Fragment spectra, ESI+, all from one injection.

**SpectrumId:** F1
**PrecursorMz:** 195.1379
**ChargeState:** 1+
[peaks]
add_peak(55.055, 0.223) "C4H7+ (C8H12O2 lost)"
add_peak(67.055, 0.647) "C5H7+ (C7H12O2 lost)"
add_peak(69.070, 0.231) "C5H9+ (C7H10O2 lost)"
add_peak(79.055, 0.438) "C6H7+ (C6H12O2 lost)"
add_peak(81.034, 0.255) "C5H5O+ (C7H14O lost)"
add_peak(81.070, 1.000) "C6H9+ (C6H10O2 lost)"
add_peak(83.050, 0.135) "C5H7O+ (C7H12O lost)"
add_peak(91.055, 0.371) "C7H7+ (C5H12O2 lost)"
add_peak(93.070, 0.596) "C7H9+ (C5H10O2 lost)"
add_peak(95.086, 0.381) "C7H11+ (C5H8O2 lost)"
add_peak(105.070, 0.162) "C8H9+ (C4H10O2 lost)"
add_peak(107.049, 0.134) "C7H7O+ (C5H12O lost)"
add_peak(107.086, 0.291) "C8H11+ (C4H8O2 lost)"
add_peak(117.070, 0.139) "C9H9+ (C3H10O2 lost)"
add_peak(121.065, 0.188) "C8H9O+ (C4H10O lost)"
add_peak(123.080, 0.168) "C8H11O+ (C4H8O lost)"
add_peak(133.101, 0.230) "C10H13+ (C2H6O2 lost)"
add_peak(135.044, 0.154)
add_peak(135.117, 0.281) "C10H15+ (C2H4O2 lost)"
add_peak(149.132, 0.173) "C11H17+ (CH2O2 lost)"
add_peak(159.117, 0.181) "C12H15+ (2 H2O lost)"
add_peak(195.138, 0.234) "precursor"
$$$$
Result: Composition C12H19O2+; not identified further. It comes off at 158 s.

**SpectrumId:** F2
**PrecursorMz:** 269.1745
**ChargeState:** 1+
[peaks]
add_peak(55.055, 0.208) "C4H7+"
add_peak(57.034, 0.304) "C3H5O+"
add_peak(67.055, 0.736) "C5H7+"
add_peak(69.070, 0.273) "C5H9+"
add_peak(79.055, 0.436) "C6H7+ (C9H18O4 lost)"
add_peak(81.070, 1.000) "C6H9+ (C9H16O4 lost)"
add_peak(83.086, 0.193) "C6H11+ (C9H14O4 lost)"
add_peak(91.055, 0.223) "C7H7+ (C8H18O4 lost)"
add_peak(93.070, 0.652) "C7H9+ (C8H16O4 lost)"
add_peak(95.086, 0.262) "C7H11+ (C8H14O4 lost)"
add_peak(97.065, 0.184) "C6H9O+ (C9H16O3 lost)"
add_peak(107.086, 0.336) "C8H11+ (C7H14O4 lost)"
add_peak(117.070, 0.124) "C9H9+ (C6H16O4 lost)"
add_peak(121.101, 0.164) "C9H13+ (C6H12O4 lost)"
add_peak(131.086, 0.157) "C10H11+ (C5H14O4 lost)"
add_peak(133.101, 0.149) "C10H13+ (C5H12O4 lost)"
add_peak(135.117, 0.118) "C10H15+ (C5H10O4 lost)"
add_peak(149.132, 0.427) "C11H17+ (C4H8O4 lost)"
add_peak(159.117, 0.314) "C12H15+ (C3H10O4 lost)"
add_peak(177.127, 0.186) "C12H17O+ (C3H8O3 lost)"
add_peak(195.138, 0.166) "C12H19O2+ (C3H6O2 lost)"
add_peak(269.174, 0.919) "precursor"
$$$$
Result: Composition C15H25O4+; not identified further. It comes off at 154 s.

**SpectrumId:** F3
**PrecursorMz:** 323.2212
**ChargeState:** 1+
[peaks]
add_peak(55.055, 0.276) "C4H7+"
add_peak(57.034, 0.182) "C3H5O+"
add_peak(67.055, 0.465) "C5H7+"
add_peak(79.055, 0.501) "C6H7+"
add_peak(81.070, 1.000) "C6H9+"
add_peak(83.050, 0.196) "C5H7O+"
add_peak(91.055, 0.374) "C7H7+"
add_peak(93.070, 0.391) "C7H9+"
add_peak(95.049, 0.266) "C6H7O+"
add_peak(95.086, 0.340) "C7H11+"
add_peak(99.081, 0.194) "C6H11O+"
add_peak(105.070, 0.288) "C8H9+"
add_peak(107.086, 0.300) "C8H11+"
add_peak(109.065, 0.485) "C7H9O+"
add_peak(119.086, 0.232) "C9H11+"
add_peak(125.096, 0.237) "C8H13O+ (C11H18O3 lost)"
add_peak(133.101, 0.174) "C10H13+ (C9H18O4 lost)"
add_peak(145.101, 0.168) "C11H13+ (C8H18O4 lost)"
add_peak(206.096, 0.270)
add_peak(273.184, 0.169)
add_peak(291.194, 0.220)
add_peak(323.221, 0.277) "precursor"
$$$$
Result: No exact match. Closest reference: FA 18:3;O2 ([M+H-H2O]+ 293.2111), shifted by +30.0106 (+CH2O). That gives C19H31O4+. Treat the relationship as a lead only. It comes off at 157 s.

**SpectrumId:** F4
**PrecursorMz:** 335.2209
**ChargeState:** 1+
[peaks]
add_peak(55.055, 0.510) "C4H7+"
add_peak(67.055, 0.910) "C5H7+"
add_peak(69.070, 0.357) "C5H9+"
add_peak(79.055, 0.831) "C6H7+"
add_peak(81.070, 0.974) "C6H9+"
add_peak(91.055, 1.000) "C7H7+"
add_peak(93.070, 0.753) "C7H9+"
add_peak(95.049, 0.383) "C6H7O+"
add_peak(95.086, 0.534) "C7H11+"
add_peak(105.070, 0.717) "C8H9+"
add_peak(107.049, 0.318) "C7H7O+"
add_peak(107.086, 0.360) "C8H11+"
add_peak(109.065, 0.321) "C7H9O+"
add_peak(109.101, 0.296) "C8H13+"
add_peak(117.070, 0.583) "C9H9+"
add_peak(119.086, 0.513) "C9H11+"
add_peak(129.070, 0.344) "C10H9+"
add_peak(131.085, 0.570) "C10H11+"
add_peak(133.101, 0.312) "C10H13+"
add_peak(145.101, 0.437) "C11H13+ (C9H18O4 lost)"
add_peak(317.209, 0.437)
add_peak(335.221, 0.698) "precursor"
$$$$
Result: Composition C20H31O4+; not identified further. It comes off at 162 s.
Chance of each structure for C20H32O5 [M+H-H2O]+: Prostaglandin H2, CCCCCC(O)C=CC1C2CC(OO2)C1CC=CCCCC(=O)O (0.10); PGI2, CCCCCC(O)C=CC1C(O)CC2OC(=CCCCC(=O)O)CC21 (0.05); something else (0.85)

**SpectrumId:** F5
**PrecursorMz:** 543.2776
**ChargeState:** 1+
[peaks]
add_peak(70.066, 1.000) "C4H8N+"
add_peak(72.081, 0.322) "C4H10N+"
add_peak(84.081, 0.042) "C5H10N+"
add_peak(136.062, 0.111)
add_peak(152.056, 0.042)
add_peak(169.133, 0.355) "C9H17N2O+"
add_peak(197.129, 0.186) "C10H17N2O2+"
add_peak(312.156, 0.100) "C14H22N3O5+"
add_peak(329.181, 0.387)
add_peak(330.183, 0.049)
add_peak(411.220, 0.056) "C14H31N6O8+ (C9H8O lost)"
$$$$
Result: Ion C23H39N6O9+, likely [M+H]+ of C23H38N6O9; structure open. Class: Polypeptides. It comes off at 95 s.
Chance of each structure for C23H38N6O9 [M+H]+: CC(C)C(N)C(=O)NC(CC(=O)O)C(=O)N1CCCC1C(=O)NC(C(=O)NC(CC(N)=O)C(=O)O)C(C)C (in silico) (0.20); something else (0.80)

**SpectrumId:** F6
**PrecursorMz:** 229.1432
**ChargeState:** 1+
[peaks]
add_peak(55.055, 0.164) "C4H7+ (C8H14O4 lost)"
add_peak(57.034, 0.189) "C3H5O+ (C9H16O3 lost)"
add_peak(59.050, 0.068) "C3H7O+ (C9H14O3 lost)"
add_peak(67.055, 0.998) "C5H7+ (C7H14O4 lost)"
add_peak(68.058, 0.063)
add_peak(69.070, 0.084) "C5H9+ (C7H12O4 lost)"
add_peak(79.055, 0.060) "C6H7+ (C6H14O4 lost)"
add_peak(81.070, 0.182) "C6H9+ (C6H12O4 lost)"
add_peak(83.086, 0.143) "C6H11+ (C6H10O4 lost)"
add_peak(91.054, 0.080) "C7H7+ (C5H14O4 lost)"
add_peak(93.070, 0.081) "C7H9+ (C5H12O4 lost)"
add_peak(95.086, 0.133) "C7H11+ (C5H10O4 lost)"
add_peak(107.086, 0.058) "C8H11+ (C4H10O4 lost)"
add_peak(109.101, 1.000) "C8H13+ (C4H8O4 lost)"
add_peak(110.105, 0.089)
add_peak(119.086, 0.072) "C9H11+ (C3H10O4 lost)"
add_peak(155.106, 0.151) "C9H15O2+ (C3H6O2 lost)"
add_peak(164.151, 0.064)
add_peak(173.117, 0.258) "C9H17O3+ (C3H4O lost)"
add_peak(181.178, 0.081)
add_peak(227.183, 0.192)
add_peak(229.143, 0.576) "precursor"
$$$$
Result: Ion C12H21O4+, likely [M+H]+ of C12H20O4; structure open. It comes off at 156 s.

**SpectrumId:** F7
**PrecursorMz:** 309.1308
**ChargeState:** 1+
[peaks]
add_peak(55.055, 0.066) "C4H7+"
add_peak(67.055, 0.155) "C5H7+"
add_peak(69.071, 0.094) "C5H9+"
add_peak(70.066, 0.175) "C4H8N+"
add_peak(72.081, 0.141) "C4H10N+"
add_peak(76.022, 0.130)
add_peak(79.055, 0.071) "C6H7+"
add_peak(81.070, 0.135) "C6H9+"
add_peak(84.045, 0.190) "C4H6NO+"
add_peak(84.081, 0.180) "C5H10N+"
add_peak(86.097, 0.123) "C5H12N+"
add_peak(93.070, 0.091) "C7H9+"
add_peak(95.086, 0.107) "C7H11+"
add_peak(109.101, 0.068) "C8H13+"
add_peak(110.072, 0.111) "C5H8N3+ (C7H9N3O4 lost)"
add_peak(120.080, 0.086) "C8H10N+ (C4H7N5O4 lost)"
add_peak(129.102, 0.107) "C6H13N2O+ (C6H4N4O3 lost)"
add_peak(130.050, 0.084) "C5H8NO3+ (C7H9N5O lost)"
add_peak(137.046, 0.174) "C5H5N4O+ (C7H12N2O3 lost)"
add_peak(179.049, 0.074)
add_peak(277.216, 0.077)
add_peak(309.130, 1.000) "precursor"
$$$$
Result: Composition C12H17N6O4+; not identified further. Another ion of the same compound would help confirm this. It comes off at 100 s.

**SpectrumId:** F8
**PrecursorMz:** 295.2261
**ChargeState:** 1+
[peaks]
add_peak(55.019, 0.216) "C3H3O+"
add_peak(55.055, 0.375) "C4H7+"
add_peak(67.055, 0.645) "C5H7+"
add_peak(69.070, 0.288) "C5H9+"
add_peak(71.086, 0.352) "C5H11+"
add_peak(79.055, 0.389) "C6H7+"
add_peak(81.070, 0.595) "C6H9+"
add_peak(83.086, 0.235) "C6H11+"
add_peak(91.055, 0.223) "C7H7+"
add_peak(93.070, 0.471) "C7H9+"
add_peak(95.086, 0.359) "C7H11+"
add_peak(97.101, 0.204) "C7H13+ (C11H18O3 lost)"
add_peak(99.081, 0.239) "C6H11O+ (C12H20O2 lost)"
add_peak(105.070, 0.233) "C8H9+ (C10H22O3 lost)"
add_peak(107.086, 0.291) "C8H11+ (C10H20O3 lost)"
add_peak(109.101, 0.234) "C8H13+ (C10H18O3 lost)"
add_peak(119.086, 0.186) "C9H11+ (C9H20O3 lost)"
add_peak(125.096, 0.186) "C8H13O+ (C10H18O2 lost)"
add_peak(151.112, 0.265) "C10H15O+ (C8H16O2 lost)"
add_peak(277.216, 1.000) "C18H29O2+ (H2O lost)"
add_peak(278.219, 0.200)
add_peak(295.226, 0.564) "precursor"
$$$$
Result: Composition C18H31O3+; not identified further. It comes off at 157 s.

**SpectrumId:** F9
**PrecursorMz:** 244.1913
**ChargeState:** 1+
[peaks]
add_peak(55.055, 0.111) "C4H7+ (C9H19NO3 lost)"
add_peak(67.055, 0.055) "C5H7+ (C8H19NO3 lost)"
add_peak(69.070, 0.096) "C5H9+ (C8H17NO3 lost)"
add_peak(79.055, 0.043) "C6H7+ (C7H19NO3 lost)"
add_peak(81.070, 0.053) "C6H9+ (C7H17NO3 lost)"
add_peak(83.086, 0.050) "C6H11+ (C7H15NO3 lost)"
add_peak(86.097, 0.154) "C5H12N+ (C8H14O3 lost)"
add_peak(95.086, 0.064) "C7H11+ (C6H15NO3 lost)"
add_peak(97.101, 0.101) "C7H13+ (C6H13NO3 lost)"
add_peak(125.096, 0.090) "C8H13O+ (C5H13NO2 lost)"
add_peak(130.123, 0.081) "C7H16NO+ (C6H10O2 lost)"
add_peak(142.123, 0.083) "C8H16NO+ (C5H10O2 lost)"
add_peak(189.112, 0.089)
add_peak(198.185, 1.000) "C12H24NO+ (CH2O2 lost)"
add_peak(199.189, 0.123)
add_peak(244.190, 0.237) "precursor"
$$$$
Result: Ion C13H26NO3+, likely [M+H]+ of C13H25NO3; structure open. It comes off at 146 s.

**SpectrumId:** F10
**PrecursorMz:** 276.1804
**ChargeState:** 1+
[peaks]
add_peak(56.965, 0.107)
add_peak(60.081, 0.122) "C3H10N+"
add_peak(69.070, 0.131) "C5H9+"
add_peak(70.066, 0.142) "C4H8N+"
add_peak(72.081, 0.104) "C4H10N+"
add_peak(79.055, 0.087) "C6H7+ (C7H19NO5 lost)"
add_peak(81.070, 0.096) "C6H9+ (C7H17NO5 lost)"
add_peak(84.045, 0.186) "C4H6NO+ (C9H20O4 lost)"
add_peak(84.081, 0.170) "C5H10N+ (C8H16O5 lost)"
add_peak(85.029, 1.000) "C4H5O2+ (C9H21NO3 lost)"
add_peak(86.097, 0.106) "C5H12N+ (C8H14O5 lost)"
add_peak(91.055, 0.091) "C7H7+ (C6H19NO5 lost)"
add_peak(93.070, 0.085) "C7H9+ (C6H17NO5 lost)"
add_peak(120.081, 0.246) "C8H10N+ (C5H16O5 lost)"
add_peak(154.942, 0.175)
add_peak(172.952, 0.193)
add_peak(188.070, 0.194)
add_peak(234.952, 0.121)
add_peak(235.169, 0.088)
add_peak(252.917, 0.130)
add_peak(254.910, 0.150)
add_peak(276.180, 0.582) "precursor"
$$$$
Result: Level 3: CAR 6:0;O | C13H25NO5 | [M+H]+. Only the carbons, unsaturation and extra oxygens of the chain are known. It comes off at 95 s.

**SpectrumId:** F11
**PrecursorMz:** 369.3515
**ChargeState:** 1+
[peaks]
add_peak(55.055, 0.139) "C4H7+"
add_peak(57.071, 0.135) "C4H9+"
add_peak(67.055, 0.263) "C5H7+"
add_peak(69.070, 0.202) "C5H9+"
add_peak(71.086, 0.124) "C5H11+"
add_peak(81.070, 0.470) "C6H9+"
add_peak(83.086, 0.201) "C6H11+"
add_peak(93.070, 0.203) "C7H9+"
add_peak(95.086, 0.515) "C7H11+"
add_peak(97.102, 0.141) "C7H13+"
add_peak(105.070, 0.253) "C8H9+"
add_peak(107.086, 0.179) "C8H11+"
add_peak(109.101, 0.402) "C8H13+"
add_peak(119.086, 0.224) "C9H11+"
add_peak(121.101, 0.158) "C9H13+"
add_peak(123.117, 0.128) "C9H15+"
add_peak(133.101, 0.176) "C10H13+"
add_peak(135.117, 0.305) "C10H15+"
add_peak(147.117, 0.513) "C11H15+"
add_peak(161.132, 0.473) "C12H17+"
add_peak(175.148, 0.134) "C13H19+ (C14H26 lost)"
add_peak(369.351, 1.000) "precursor"
$$$$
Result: The ion is best explained as C27H45+. It comes off at 88 s.

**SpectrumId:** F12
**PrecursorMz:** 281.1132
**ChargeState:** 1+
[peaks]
add_peak(55.055, 0.089)
add_peak(57.071, 0.073)
add_peak(67.055, 0.131)
add_peak(69.070, 0.157)
add_peak(81.070, 0.166)
add_peak(83.086, 0.105)
add_peak(88.040, 0.316) "C3H6NO2+ (C10H11NO3 lost)"
add_peak(91.055, 0.196) "C7H7+ (C6H10N2O5 lost)"
add_peak(93.070, 0.071)
add_peak(95.086, 0.152)
add_peak(97.101, 0.078)
add_peak(103.054, 0.064) "C8H7+ (C5H10N2O5 lost)"
add_peak(109.101, 0.069)
add_peak(120.081, 1.000) "C8H10N+ (C5H7NO5 lost)"
add_peak(121.084, 0.074)
add_peak(166.086, 0.428) "C9H12NO2+ (C4H5NO3 lost)"
add_peak(175.087, 0.140) "C10H11N2O+ (C3H6O4 lost)"
add_peak(200.070, 0.141) "C12H10NO2+ (CH7NO3 lost)"
add_peak(221.092, 0.099) "C11H13N2O3+ (C2H4O2 lost)"
add_peak(235.107, 0.182) "C12H15N2O3+ (CH2O2 lost)"
add_peak(246.076, 0.141) "C13H12NO4+ (H2O + NH3 lost)"
add_peak(281.114, 0.097) "precursor"
$$$$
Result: Tentative: Asp-Phe (C13H16N2O5, [M+H]+), NC(CC(=O)O)C(O)=NC(Cc1ccccc1)C(=O)O, or a close isomer. It comes off at 90 s.

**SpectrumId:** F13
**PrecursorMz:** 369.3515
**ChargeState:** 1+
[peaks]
add_peak(55.055, 0.142) "C4H7+"
add_peak(57.071, 0.165) "C4H9+"
add_peak(67.055, 0.271) "C5H7+"
add_peak(69.070, 0.245) "C5H9+"
add_peak(81.070, 0.511) "C6H9+"
add_peak(83.086, 0.207) "C6H11+"
add_peak(91.055, 0.137) "C7H7+"
add_peak(93.070, 0.252) "C7H9+"
add_peak(95.086, 0.504) "C7H11+"
add_peak(105.070, 0.249) "C8H9+"
add_peak(107.086, 0.219) "C8H11+"
add_peak(109.101, 0.470) "C8H13+"
add_peak(119.086, 0.242) "C9H11+"
add_peak(121.101, 0.178) "C9H13+"
add_peak(123.117, 0.162) "C9H15+"
add_peak(133.101, 0.229) "C10H13+"
add_peak(135.117, 0.384) "C10H15+"
add_peak(147.117, 0.583) "C11H15+"
add_peak(149.132, 0.157) "C11H17+"
add_peak(161.132, 0.434) "C12H17+"
add_peak(175.148, 0.151) "C13H19+ (C14H26 lost)"
add_peak(369.351, 1.000) "precursor"
$$$$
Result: Level 4: C27H45+. It comes off at 110 s.

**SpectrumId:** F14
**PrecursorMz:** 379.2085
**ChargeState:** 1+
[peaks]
add_peak(55.055, 0.027) "C4H7+"
add_peak(67.055, 0.043) "C5H7+"
add_peak(69.070, 0.020) "C5H9+"
add_peak(79.055, 0.056) "C6H7+"
add_peak(81.034, 0.023) "C5H5O+"
add_peak(81.070, 0.069) "C6H9+"
add_peak(91.055, 0.048) "C7H7+"
add_peak(93.070, 0.044) "C7H9+"
add_peak(95.049, 0.023) "C6H7O+"
add_peak(95.086, 0.026) "C7H11+"
add_peak(105.070, 0.042) "C8H9+"
add_peak(107.049, 0.032) "C7H7O+"
add_peak(109.065, 0.042) "C7H9O+"
add_peak(117.070, 0.028) "C9H9+"
add_peak(119.085, 0.034) "C9H11+"
add_peak(121.065, 0.024) "C8H9O+"
add_peak(131.085, 0.022) "C10H11+"
add_peak(135.080, 0.024) "C9H11O+"
add_peak(289.179, 0.030)
add_peak(363.214, 0.023)
add_peak(377.231, 0.063)
add_peak(379.208, 1.000) "precursor"
$$$$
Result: Ion C19H32NaO6+, likely [M+Na]+ of C19H32O6; structure open. It comes off at 161 s.

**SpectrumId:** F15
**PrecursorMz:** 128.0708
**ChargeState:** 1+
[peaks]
add_peak(53.039, 0.086) "C4H5+ (C2H5NO2 lost)"
add_peak(55.019, 0.164) "C3H3O+ (C3H7NO lost)"
add_peak(55.055, 0.065) "C4H7+ (C2H3NO2 lost)"
add_peak(56.050, 0.066) "C3H6N+ (C3H4O2 lost)"
add_peak(57.034, 0.049) "C3H5O+ (C3H5NO lost)"
add_peak(57.045, 0.067)
add_peak(71.050, 0.147) "C4H7O+ (C2H3NO lost)"
add_peak(81.034, 0.123) "C5H5O+ (CH5NO lost)"
add_peak(82.066, 0.279) "C5H8N+ (CH2O2 lost)"
add_peak(84.045, 1.000) "C4H6NO+ (C2H4O lost)"
add_peak(84.081, 0.087) "C5H10N+ (CO2 lost)"
add_peak(84.960, 0.048)
add_peak(97.008, 0.051)
add_peak(99.044, 0.074) "C5H7O2+ (CH3N lost)"
add_peak(100.076, 0.077) "C5H10NO+ (CO lost)"
add_peak(109.029, 0.169)
add_peak(110.024, 0.111)
add_peak(110.060, 0.064) "C6H8NO+ (H2O lost)"
add_peak(126.055, 0.051)
add_peak(128.071, 0.279) "precursor"
$$$$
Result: Composition C6H10NO2+; not identified further. It comes off at 94 s.

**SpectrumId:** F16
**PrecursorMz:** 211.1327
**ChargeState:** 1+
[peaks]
add_peak(55.055, 0.426) "C4H7+ (C8H12O3 lost)"
add_peak(67.055, 0.428) "C5H7+ (C7H12O3 lost)"
add_peak(69.070, 0.182) "C5H9+ (C7H10O3 lost)"
add_peak(79.055, 0.388) "C6H7+ (C6H12O3 lost)"
add_peak(81.034, 1.000) "C5H5O+ (C7H14O2 lost)"
add_peak(81.070, 0.559) "C6H9+ (C6H10O3 lost)"
add_peak(83.050, 0.484) "C5H7O+ (C7H12O2 lost)"
add_peak(83.086, 0.417) "C6H11+ (C6H8O3 lost)"
add_peak(91.055, 0.390) "C7H7+ (C5H12O3 lost)"
add_peak(93.070, 0.293) "C7H9+ (C5H10O3 lost)"
add_peak(95.049, 0.382) "C6H7O+ (C6H12O2 lost)"
add_peak(95.086, 0.233) "C7H11+ (C5H8O3 lost)"
add_peak(105.070, 0.280) "C8H9+ (C4H10O3 lost)"
add_peak(107.086, 0.154) "C8H11+ (C4H8O3 lost)"
add_peak(119.086, 0.179) "C9H11+ (C3H8O3 lost)"
add_peak(131.085, 0.144) "C10H11+ (C2H8O3 lost)"
add_peak(133.101, 0.184) "C10H13+ (C2H6O3 lost)"
add_peak(147.117, 0.171) "C11H15+ (CH2O2 + H2O lost)"
add_peak(157.101, 0.160) "C12H13+ (3 H2O lost)"
add_peak(175.112, 0.219) "C12H15O+ (2 H2O lost)"
add_peak(193.122, 0.536) "C12H17O2+ (H2O lost)"
add_peak(211.131, 0.317) "precursor"
$$$$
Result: Composition C12H19O3+; not identified further. It comes off at 160 s.

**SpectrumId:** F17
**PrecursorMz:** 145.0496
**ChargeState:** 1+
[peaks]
add_peak(53.039, 0.071) "C4H5+ (C2H4O4 lost)"
add_peak(55.019, 0.054) "C3H3O+ (C3H6O3 lost)"
add_peak(57.034, 0.123) "C3H5O+ (C3H4O3 lost)"
add_peak(70.066, 0.059)
add_peak(71.050, 0.445) "C4H7O+ (C2H2O3 lost)"
add_peak(72.081, 0.046)
add_peak(81.034, 0.115) "C5H5O+ (CH2O2 + H2O lost)"
add_peak(84.960, 0.050)
add_peak(85.029, 0.059) "C4H5O2+ (C2H4O2 lost)"
add_peak(89.060, 0.056) "C4H9O2+ (C2O2 lost)"
add_peak(98.060, 0.127)
add_peak(99.044, 1.000) "C5H7O2+ (CH2O2 lost)"
add_peak(100.048, 0.060)
add_peak(122.019, 0.089)
add_peak(127.039, 0.236) "C6H7O3+ (H2O lost)"
add_peak(143.033, 0.045)
add_peak(145.049, 0.164) "precursor"
$$$$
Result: Composition C6H9O4+; not identified further. It comes off at 111 s.

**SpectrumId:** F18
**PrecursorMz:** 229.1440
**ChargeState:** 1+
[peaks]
add_peak(55.055, 0.108) "C4H7+ (C8H14O4 lost)"
add_peak(57.034, 0.198) "C3H5O+ (C9H16O3 lost)"
add_peak(59.050, 0.064) "C3H7O+ (C9H14O3 lost)"
add_peak(67.055, 1.000) "C5H7+ (C7H14O4 lost)"
add_peak(68.058, 0.049)
add_peak(69.070, 0.044) "C5H9+ (C7H12O4 lost)"
add_peak(71.050, 0.041) "C4H7O+ (C8H14O3 lost)"
add_peak(81.070, 0.161) "C6H9+ (C6H12O4 lost)"
add_peak(83.086, 0.081) "C6H11+ (C6H10O4 lost)"
add_peak(91.055, 0.063) "C7H7+ (C5H14O4 lost)"
add_peak(93.070, 0.048) "C7H9+ (C5H12O4 lost)"
add_peak(95.086, 0.074) "C7H11+ (C5H10O4 lost)"
add_peak(109.101, 0.921) "C8H13+ (C4H8O4 lost)"
add_peak(110.105, 0.081)
add_peak(119.086, 0.068) "C9H11+ (C3H10O4 lost)"
add_peak(127.032, 0.073)
add_peak(137.096, 0.052) "C9H13O+ (C3H8O3 lost)"
add_peak(155.107, 0.156) "C9H15O2+ (C3H6O2 lost)"
add_peak(173.117, 0.263) "C9H17O3+ (C3H4O lost)"
add_peak(229.143, 0.568) "precursor"
$$$$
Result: Ion C12H21O4+, likely [M+H]+ of C12H20O4; structure open. It comes off at 145 s.

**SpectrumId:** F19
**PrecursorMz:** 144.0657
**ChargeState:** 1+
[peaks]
add_peak(53.039, 0.074) "C4H5+ (C2H5NO3 lost)"
add_peak(55.019, 0.055) "C3H3O+ (C3H7NO2 lost)"
add_peak(57.034, 0.078) "C3H5O+ (C3H5NO2 lost)"
add_peak(70.066, 0.061)
add_peak(71.050, 0.343) "C4H7O+ (C2H3NO2 lost)"
add_peak(81.034, 0.092) "C5H5O+ (CH5NO2 lost)"
add_peak(84.960, 0.041)
add_peak(85.029, 0.046) "C4H5O2+ (C2H5NO lost)"
add_peak(86.097, 0.129)
add_peak(98.060, 0.115)
add_peak(98.097, 0.041)
add_peak(99.044, 1.000) "C5H7O2+ (CH3NO lost)"
add_peak(122.019, 0.109)
add_peak(127.039, 0.232) "C6H7O3+ (NH3 lost)"
$$$$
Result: Composition C6H10NO3+; not identified further. It comes off at 91 s.

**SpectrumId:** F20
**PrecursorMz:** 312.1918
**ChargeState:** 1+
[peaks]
add_peak(55.055, 0.175) "C4H7+"
add_peak(57.071, 0.374) "C4H9+"
add_peak(67.055, 0.214) "C5H7+"
add_peak(69.070, 0.242) "C5H9+"
add_peak(70.066, 0.729) "C4H8N+"
add_peak(71.086, 0.276) "C5H11+"
add_peak(72.081, 0.166) "C4H10N+"
add_peak(81.070, 0.265) "C6H9+"
add_peak(83.086, 0.129) "C6H11+"
add_peak(84.081, 0.210) "C5H10N+"
add_peak(85.101, 0.137) "C6H13+"
add_peak(86.097, 0.119) "C5H12N+"
add_peak(91.055, 0.459) "C7H7+"
add_peak(95.061, 0.117) "C5H7N2+"
add_peak(95.086, 0.282) "C7H11+"
add_peak(109.101, 0.152) "C8H13+"
add_peak(110.071, 0.693) "C5H8N3+"
add_peak(156.076, 0.128) "C6H10N3O2+ (C9H16O2 lost)"
add_peak(169.133, 0.117) "C9H17N2O+ (C6H9NO3 lost)"
add_peak(197.129, 0.131) "C10H17N2O2+ (C5H9NO2 lost)"
add_peak(266.185, 0.307)
add_peak(312.191, 1.000) "precursor"
$$$$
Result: Ion C15H26N3O4+, likely [M+H]+ of C15H25N3O4; structure open. It comes off at 104 s.
Chance of each structure for C15H25N3O4 [M+H]+: O=C(CCCCCCCCO)NC(Cc1cnc[nH]1)C(=O)O (in silico) (0.07); CCCCCCCC(O)C(=O)NC(Cc1cnc[nH]1)C(=O)O (in silico) (0.06); something else (0.87)

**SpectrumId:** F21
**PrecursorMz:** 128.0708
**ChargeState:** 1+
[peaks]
add_peak(53.039, 0.085) "C4H5+ (C2H5NO2 lost)"
add_peak(55.019, 0.159) "C3H3O+ (C3H7NO lost)"
add_peak(55.055, 0.041) "C4H7+ (C2H3NO2 lost)"
add_peak(56.050, 0.053) "C3H6N+ (C3H4O2 lost)"
add_peak(57.045, 0.065)
add_peak(71.050, 0.174) "C4H7O+ (C2H3NO lost)"
add_peak(81.034, 0.131) "C5H5O+ (CH5NO lost)"
add_peak(82.066, 0.297) "C5H8N+ (CH2O2 lost)"
add_peak(84.045, 1.000) "C4H6NO+ (C2H4O lost)"
add_peak(84.081, 0.065) "C5H10N+ (CO2 lost)"
add_peak(84.960, 0.053)
add_peak(97.008, 0.066)
add_peak(99.044, 0.083) "C5H7O2+ (CH3N lost)"
add_peak(100.076, 0.073) "C5H10NO+ (CO lost)"
add_peak(109.029, 0.168)
add_peak(110.024, 0.107)
add_peak(110.060, 0.043) "C6H8NO+ (H2O lost)"
add_peak(126.055, 0.045)
add_peak(128.071, 0.309) "precursor"
$$$$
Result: Composition C6H10NO2+; not identified further. It comes off at 108 s.

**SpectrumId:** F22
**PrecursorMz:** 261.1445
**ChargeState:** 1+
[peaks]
add_peak(56.050, 0.043) "C3H6N+"
add_peak(56.965, 0.045)
add_peak(67.055, 0.052)
add_peak(69.070, 0.057)
add_peak(70.066, 0.090)
add_peak(72.081, 0.043)
add_peak(79.055, 0.041)
add_peak(81.070, 0.074)
add_peak(84.045, 0.606) "C4H6NO+ (C7H15NO4 lost)"
add_peak(84.081, 0.060)
add_peak(86.097, 1.000) "C5H12N+ (C6H9NO5 lost)"
add_peak(87.100, 0.042)
add_peak(91.054, 0.062)
add_peak(95.086, 0.069)
add_peak(120.081, 0.042)
add_peak(130.050, 0.116) "C5H8NO3+ (C6H13NO2 lost)"
add_peak(132.102, 0.531) "C6H14NO2+ (C5H7NO3 lost)"
add_peak(142.050, 0.040) "C6H8NO3+ (C5H13NO2 lost)"
add_peak(149.012, 0.054)
add_peak(198.112, 0.116) "C10H16NO3+ (CH5NO2 lost)"
add_peak(244.118, 0.102) "C11H18NO5+ (NH3 lost)"
add_peak(261.145, 0.141) "precursor"
$$$$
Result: Formula C11H20N2O5, ion [M+H]+. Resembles gamma-Glutamylleucine (CC(C)CC(NC(=O)CCC(N)C(=O)O)C(=O)O) but not peak for peak; possibly an isomer. It comes off at 101 s.

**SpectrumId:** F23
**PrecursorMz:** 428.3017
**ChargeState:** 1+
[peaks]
add_peak(55.055, 0.209) "C4H7+"
add_peak(67.055, 0.347) "C5H7+"
add_peak(69.070, 0.142) "C5H9+"
add_peak(70.066, 0.115) "C4H8N+"
add_peak(71.086, 0.147) "C5H11+"
add_peak(79.055, 0.297) "C6H7+"
add_peak(81.070, 0.321) "C6H9+"
add_peak(91.055, 0.232) "C7H7+"
add_peak(93.070, 0.302) "C7H9+"
add_peak(95.086, 0.195) "C7H11+"
add_peak(105.070, 0.241) "C8H9+"
add_peak(107.086, 0.176) "C8H11+"
add_peak(119.086, 0.136) "C9H11+"
add_peak(259.205, 0.204)
add_peak(276.231, 0.562) "C18H30NO+ (C5H12O5 lost)"
add_peak(294.242, 0.189) "C18H32NO2+ (C5H10O4 lost)"
add_peak(318.242, 0.151) "C20H32NO2+ (C3H10O4 lost)"
add_peak(368.279, 0.750) "C21H38NO4+ (C2H4O2 lost)"
add_peak(369.283, 0.180)
add_peak(410.289, 0.914) "C23H40NO5+ (H2O lost)"
add_peak(411.293, 0.228)
add_peak(428.300, 1.000) "precursor"
$$$$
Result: Composition C23H42NO6+; not identified further. It comes off at 150 s.

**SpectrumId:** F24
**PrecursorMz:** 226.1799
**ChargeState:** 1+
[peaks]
add_peak(55.055, 0.271) "C4H7+ (C9H17NO2 lost)"
add_peak(57.071, 0.125) "C4H9+ (C9H15NO2 lost)"
add_peak(67.055, 0.148) "C5H7+ (C8H17NO2 lost)"
add_peak(69.070, 0.208) "C5H9+ (C8H15NO2 lost)"
add_peak(71.086, 0.064) "C5H11+ (C8H13NO2 lost)"
add_peak(79.055, 0.125) "C6H7+ (C7H17NO2 lost)"
add_peak(81.070, 0.336) "C6H9+ (C7H15NO2 lost)"
add_peak(83.086, 0.289) "C6H11+ (C7H13NO2 lost)"
add_peak(93.070, 0.150) "C7H9+ (C6H15NO2 lost)"
add_peak(95.086, 0.257) "C7H11+ (C6H13NO2 lost)"
add_peak(97.065, 0.081) "C6H9O+ (C7H15NO lost)"
add_peak(97.101, 0.176) "C7H13+ (C6H11NO2 lost)"
add_peak(100.076, 0.067) "C5H10NO+ (C8H14O lost)"
add_peak(107.086, 0.180) "C8H11+ (C5H13NO2 lost)"
add_peak(111.081, 0.077) "C7H11O+ (C6H13NO lost)"
add_peak(121.101, 0.153) "C9H13+ (C4H11NO2 lost)"
add_peak(163.148, 0.213) "C12H19+ (CH5NO2 lost)"
add_peak(180.174, 0.442) "C12H22N+ (CH2O2 lost)"
add_peak(181.158, 0.091) "C12H21O+ (CH3NO lost)"
add_peak(198.185, 0.101)
add_peak(208.169, 0.101)
add_peak(226.180, 1.000) "precursor"
$$$$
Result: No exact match. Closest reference: FA 13:1;O2 ([M+H-H2O]+ 227.1642), shifted by -0.9840 (+HN -O). That gives C13H24NO2+. Suggests O replaced by NH (such as acid to amide). The formula is firmer than the structure. It comes off at 156 s.

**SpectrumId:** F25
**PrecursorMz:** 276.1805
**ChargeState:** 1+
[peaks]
add_peak(55.055, 0.070) "C4H7+"
add_peak(56.965, 0.073)
add_peak(60.081, 0.079) "C3H10N+"
add_peak(69.070, 0.139) "C5H9+"
add_peak(70.066, 0.123) "C4H8N+"
add_peak(81.070, 0.090) "C6H9+ (C7H17NO5 lost)"
add_peak(84.045, 0.079) "C4H6NO+ (C9H20O4 lost)"
add_peak(84.081, 0.112) "C5H10N+ (C8H16O5 lost)"
add_peak(85.029, 1.000) "C4H5O2+ (C9H21NO3 lost)"
add_peak(86.097, 0.080) "C5H12N+ (C8H14O5 lost)"
add_peak(91.055, 0.080) "C7H7+ (C6H19NO5 lost)"
add_peak(120.081, 0.129) "C8H10N+ (C5H16O5 lost)"
add_peak(154.942, 0.094)
add_peak(172.952, 0.134)
add_peak(188.071, 0.182)
add_peak(205.097, 0.087)
add_peak(234.951, 0.089)
add_peak(235.169, 0.095)
add_peak(252.917, 0.083)
add_peak(254.909, 0.102)
add_peak(256.899, 0.080)
add_peak(276.180, 0.548) "precursor"
$$$$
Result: CAR 6:0;O, C13H25NO5, [M+H]+; acylcarnitine by its class-specific fragments. It comes off at 106 s.

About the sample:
Sample origin: Mus musculus
MS platform: Q Exactive Plus
Study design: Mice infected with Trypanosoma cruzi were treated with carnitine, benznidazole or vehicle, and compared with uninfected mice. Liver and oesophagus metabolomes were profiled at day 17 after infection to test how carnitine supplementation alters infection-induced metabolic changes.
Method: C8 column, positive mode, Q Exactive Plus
Material: oesophagus
Time: 17 days after infection
Health: healthy
Treatment: uninfected, no treatment
Strain: C3H/HeJ
Study: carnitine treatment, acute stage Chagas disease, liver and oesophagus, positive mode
